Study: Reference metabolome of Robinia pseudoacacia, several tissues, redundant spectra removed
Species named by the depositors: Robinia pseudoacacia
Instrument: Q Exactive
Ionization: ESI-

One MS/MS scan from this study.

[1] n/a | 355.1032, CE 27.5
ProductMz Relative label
75.009 11.3 C2H3O3-
84.022 19.3
99.045 8.5 C5H7O2-
119.050 58.0 C8H7O-
134.037 5.6
160.016 5.7
163.040 100.0 C9H7O3-
175.040 8.7 C10H7O3-
193.050 9.0 C10H9O4-
209.066 39.2 C7H13O7-
ID: C16H19O9-; most likely C16H20O9 as [M-H]-. No structure assigned.
